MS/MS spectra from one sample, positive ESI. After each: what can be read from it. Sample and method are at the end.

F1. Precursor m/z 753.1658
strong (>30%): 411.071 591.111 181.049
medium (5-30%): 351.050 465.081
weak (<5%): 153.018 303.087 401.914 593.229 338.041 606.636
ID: Tentative composition C36H33O18+. (p = 0.68). tR 338 s.
Peak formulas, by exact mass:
153.018: C7H5O4+
181.049: C9H9O4+
303.087: C16H15O6+
351.050: C19H11O7+
411.071: C21H15O9+
465.081: C24H17O10+
591.111: C30H23O13+ (loss of C6H10O5)

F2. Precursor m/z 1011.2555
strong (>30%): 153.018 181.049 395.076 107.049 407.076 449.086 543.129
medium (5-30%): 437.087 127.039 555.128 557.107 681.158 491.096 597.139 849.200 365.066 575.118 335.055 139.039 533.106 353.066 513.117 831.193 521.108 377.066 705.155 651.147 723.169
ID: No annotation. tR 311 s.

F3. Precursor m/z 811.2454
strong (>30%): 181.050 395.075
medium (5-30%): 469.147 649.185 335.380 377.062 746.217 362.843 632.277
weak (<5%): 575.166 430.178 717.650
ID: No annotation. tR 361 s.

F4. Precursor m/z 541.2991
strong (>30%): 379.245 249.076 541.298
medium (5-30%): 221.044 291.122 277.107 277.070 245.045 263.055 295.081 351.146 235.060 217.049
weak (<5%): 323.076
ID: Not annotated. tR 351 s.

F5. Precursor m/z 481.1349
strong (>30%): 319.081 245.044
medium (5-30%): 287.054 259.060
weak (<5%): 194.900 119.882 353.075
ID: C22H25O12+; most likely C22H24O12 as [M+H]+. No structure assigned. (p = 0.97). tR 350 s.
Peak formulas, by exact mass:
245.044: C13H9O5+
259.060: C14H11O5+
287.054: C15H11O6+ (loss of C7H14O6)
319.081: C16H15O7+ (loss of C6H10O5)

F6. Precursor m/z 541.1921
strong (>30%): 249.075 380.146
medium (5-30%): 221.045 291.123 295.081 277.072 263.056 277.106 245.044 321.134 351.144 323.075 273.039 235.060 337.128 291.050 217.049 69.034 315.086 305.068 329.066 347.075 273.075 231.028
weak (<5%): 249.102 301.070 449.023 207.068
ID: Tentative composition C25H33O13+. (p = 0.82). tR 339 s.
Peak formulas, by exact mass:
69.034: C4H5O+
217.049: C12H9O4+
221.045: C11H9O5+
231.028: C12H7O5+
235.060: C12H11O5+
245.044: C13H9O5+
249.075: C13H13O5+
263.056: C13H11O6+
273.039: C14H9O6+
273.075: C15H13O5+
277.072: C14H13O6+
277.106: C15H17O5+
291.050: C14H11O7+
291.123: C16H19O5+
295.081: C14H15O7+
301.070: C16H13O6+
315.086: C17H15O6+
321.134: C17H21O6+
323.075: C15H15O8+
337.128: C17H21O7+
347.075: C17H15O8+ (loss of C8H18O5)
351.144: C18H23O7+ (loss of C7H10O6)
380.146: C19H24O8+•

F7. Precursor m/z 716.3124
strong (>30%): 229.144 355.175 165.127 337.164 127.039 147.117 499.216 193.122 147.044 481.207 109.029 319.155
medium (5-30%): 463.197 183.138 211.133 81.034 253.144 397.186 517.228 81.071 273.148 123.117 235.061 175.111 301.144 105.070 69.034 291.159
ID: C33H50NO16+; most likely C33H46O16 as [M+NH4]+. No structure assigned. (p = 0.95). tR 332 s.
Peak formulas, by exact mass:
69.034: C4H5O+
81.034: C5H5O+
81.071: C6H9+
105.070: C8H9+
109.029: C6H5O2+
123.117: C9H15+
127.039: C6H7O3+
147.044: C9H7O2+
147.117: C11H15+
165.127: C11H17O+
175.111: C12H15O+
183.138: C11H19O2+
193.122: C12H17O2+
211.133: C12H19O3+
229.144: C12H21O4+
235.061: C12H11O5+
253.144: C14H21O4+
273.148: C17H21O3+
291.159: C17H23O4+
301.144: C18H21O4+
319.155: C18H23O5+
337.164: C18H25O6+
355.175: C18H27O7+
397.186: C20H29O8+
463.197: C24H31O9+
481.207: C24H33O10+
499.216: C24H35O11+
517.228: C24H37O12+ (loss of C9H13NO4)

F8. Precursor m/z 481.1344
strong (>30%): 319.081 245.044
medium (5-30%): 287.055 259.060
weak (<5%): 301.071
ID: C22H25O12+; most likely C22H24O12 as [M+H]+. No structure assigned. (p = 0.98). tR 346 s.
Peak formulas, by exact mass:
245.044: C13H9O5+
259.060: C14H11O5+
287.055: C15H11O6+ (loss of C7H14O6)
301.071: C16H13O6+ (loss of C6H12O6)
319.081: C16H15O7+ (loss of C6H10O5)

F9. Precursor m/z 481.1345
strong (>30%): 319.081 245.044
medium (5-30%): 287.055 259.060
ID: C22H25O12+; most likely C22H24O12 as [M+H]+. No structure assigned. (p = 0.98). tR 344 s.
Peak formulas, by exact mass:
245.044: C13H9O5+
259.060: C14H11O5+
287.055: C15H11O6+ (loss of C7H14O6)
319.081: C16H15O7+ (loss of C6H10O5)

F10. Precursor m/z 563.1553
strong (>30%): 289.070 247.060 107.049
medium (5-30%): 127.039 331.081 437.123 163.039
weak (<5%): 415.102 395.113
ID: C30H27O11+; most likely C30H26O11 as [M+H]+. No structure assigned. (p = 0.91). tR 320 s.
Peak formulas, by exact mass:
107.049: C7H7O+
127.039: C6H7O3+
163.039: C9H7O3+
247.060: C13H11O5+
289.070: C15H13O6+
331.081: C17H15O7+
395.113: C22H19O7+ (loss of C8H8O4)
415.102: C21H19O9+ (loss of C9H8O2)
437.123: C24H21O8+ (loss of C6H6O3)

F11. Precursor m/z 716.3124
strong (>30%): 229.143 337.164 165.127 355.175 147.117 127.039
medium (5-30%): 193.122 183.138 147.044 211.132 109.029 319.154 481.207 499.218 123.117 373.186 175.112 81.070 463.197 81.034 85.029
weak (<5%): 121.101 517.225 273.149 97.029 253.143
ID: C33H50NO16+; most likely C33H46O16 as [M+NH4]+. No structure assigned. (p = 0.95). tR 330 s.
Peak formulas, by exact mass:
81.034: C5H5O+
81.070: C6H9+
85.029: C4H5O2+
97.029: C5H5O2+
109.029: C6H5O2+
121.101: C9H13+
123.117: C9H15+
127.039: C6H7O3+
147.044: C9H7O2+
147.117: C11H15+
165.127: C11H17O+
175.112: C12H15O+
183.138: C11H19O2+
193.122: C12H17O2+
211.132: C12H19O3+
229.143: C12H21O4+
253.143: C14H21O4+
273.149: C17H21O3+
319.154: C18H23O5+
337.164: C18H25O6+
355.175: C18H27O7+
373.186: C18H29O8+
463.197: C24H31O9+
481.207: C24H33O10+
499.218: C24H35O11+

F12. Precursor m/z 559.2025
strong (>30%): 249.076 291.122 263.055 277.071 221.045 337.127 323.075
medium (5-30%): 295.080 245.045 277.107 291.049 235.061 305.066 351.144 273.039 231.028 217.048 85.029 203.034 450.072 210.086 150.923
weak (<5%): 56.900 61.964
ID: Tentative composition C25H35O14+. (p = 0.51). tR 353 s.
Peak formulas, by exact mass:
85.029: C4H5O2+
203.034: C11H7O4+
221.045: C11H9O5+
231.028: C12H7O5+
235.061: C12H11O5+
245.045: C13H9O5+
249.076: C13H13O5+
263.055: C13H11O6+
273.039: C14H9O6+
277.071: C14H13O6+
277.107: C15H17O5+
291.049: C14H11O7+
291.122: C16H19O5+
295.080: C14H15O7+
305.066: C15H13O7+
337.127: C17H21O7+
351.144: C18H23O7+

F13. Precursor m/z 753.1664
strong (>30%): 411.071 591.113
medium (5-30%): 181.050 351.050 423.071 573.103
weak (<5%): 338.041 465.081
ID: Tentative composition C36H33O18+. (p = 0.68). tR 321 s.
Peak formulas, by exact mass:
181.050: C9H9O4+
351.050: C19H11O7+
411.071: C21H15O9+
423.071: C22H15O9+
465.081: C24H17O10+
573.103: C30H21O12+ (loss of C6H12O6)
591.113: C30H23O13+ (loss of C6H10O5)

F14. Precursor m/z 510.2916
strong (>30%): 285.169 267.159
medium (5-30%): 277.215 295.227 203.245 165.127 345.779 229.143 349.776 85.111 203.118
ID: Not annotated. tR 318 s.

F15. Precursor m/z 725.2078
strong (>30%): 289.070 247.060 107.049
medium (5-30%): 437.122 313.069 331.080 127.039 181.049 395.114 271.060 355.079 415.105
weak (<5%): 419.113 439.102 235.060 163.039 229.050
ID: C36H37O16+; most likely C36H36O16 as [M+H]+. No structure assigned. (p = 0.93). tR 321 s.
Peak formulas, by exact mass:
107.049: C7H7O+
127.039: C6H7O3+
163.039: C9H7O3+
229.050: C13H9O4+
235.060: C12H11O5+
247.060: C13H11O5+
271.060: C15H11O5+
289.070: C15H13O6+
331.080: C17H15O7+
395.114: C22H19O7+
415.105: C21H19O9+
419.113: C24H19O7+
437.122: C24H21O8+
439.102: C23H19O9+

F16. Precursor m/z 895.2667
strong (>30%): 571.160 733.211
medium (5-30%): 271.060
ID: No confident match or formula. tR 343 s.

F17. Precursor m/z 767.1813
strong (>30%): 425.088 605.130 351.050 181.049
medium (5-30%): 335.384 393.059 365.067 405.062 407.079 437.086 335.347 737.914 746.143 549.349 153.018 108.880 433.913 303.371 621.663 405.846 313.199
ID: Not annotated. tR 338 s.

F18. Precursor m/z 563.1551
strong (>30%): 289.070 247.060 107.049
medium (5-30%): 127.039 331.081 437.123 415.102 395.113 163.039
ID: C30H27O11+; most likely C30H26O11 as [M+H]+. No structure assigned. (p = 0.91). tR 321 s.
Peak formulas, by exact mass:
107.049: C7H7O+
127.039: C6H7O3+
163.039: C9H7O3+
247.060: C13H11O5+
289.070: C15H13O6+
331.081: C17H15O7+
395.113: C22H19O7+ (loss of C8H8O4)
415.102: C21H19O9+ (loss of C9H8O2)
437.123: C24H21O8+ (loss of C6H6O3)

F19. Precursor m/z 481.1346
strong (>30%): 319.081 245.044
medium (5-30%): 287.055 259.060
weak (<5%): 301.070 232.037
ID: C22H25O12+; most likely C22H24O12 as [M+H]+. No structure assigned. (p = 0.98). tR 348 s.
Peak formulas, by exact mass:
245.044: C13H9O5+
259.060: C14H11O5+
287.055: C15H11O6+ (loss of C7H14O6)
301.070: C16H13O6+ (loss of C6H12O6)
319.081: C16H15O7+ (loss of C6H10O5)

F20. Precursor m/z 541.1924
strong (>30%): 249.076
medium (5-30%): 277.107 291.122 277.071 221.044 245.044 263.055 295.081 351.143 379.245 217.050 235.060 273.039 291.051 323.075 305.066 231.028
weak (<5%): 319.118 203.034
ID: Tentative composition C25H33O13+. (p = 0.82). tR 352 s.
Peak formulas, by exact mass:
203.034: C11H7O4+
217.050: C12H9O4+
221.044: C11H9O5+
231.028: C12H7O5+
235.060: C12H11O5+
245.044: C13H9O5+
249.076: C13H13O5+
263.055: C13H11O6+
273.039: C14H9O6+
277.071: C14H13O6+
277.107: C15H17O5+
291.051: C14H11O7+
291.122: C16H19O5+
295.081: C14H15O7+
305.066: C15H13O7+
319.118: C17H19O6+
323.075: C15H15O8+
351.143: C18H23O7+ (loss of C7H10O6)

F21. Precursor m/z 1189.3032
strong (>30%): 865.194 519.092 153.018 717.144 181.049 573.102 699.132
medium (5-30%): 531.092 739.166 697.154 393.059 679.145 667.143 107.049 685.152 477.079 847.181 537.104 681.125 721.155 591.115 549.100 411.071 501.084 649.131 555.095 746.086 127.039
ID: No annotation. tR 331 s.

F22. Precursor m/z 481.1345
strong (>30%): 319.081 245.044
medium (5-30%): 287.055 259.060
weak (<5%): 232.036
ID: C22H25O12+; most likely C22H24O12 as [M+H]+. No structure assigned. (p = 0.98). tR 349 s.
Peak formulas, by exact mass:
245.044: C13H9O5+
259.060: C14H11O5+
287.055: C15H11O6+ (loss of C7H14O6)
319.081: C16H15O7+ (loss of C6H10O5)

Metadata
Species: Malus domestica
MS platform: Orbitrap Fusion
Material: leaf
Setting: botanical garden, adult live plants
Study: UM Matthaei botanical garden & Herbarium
Keywords: Plant peptides
Repository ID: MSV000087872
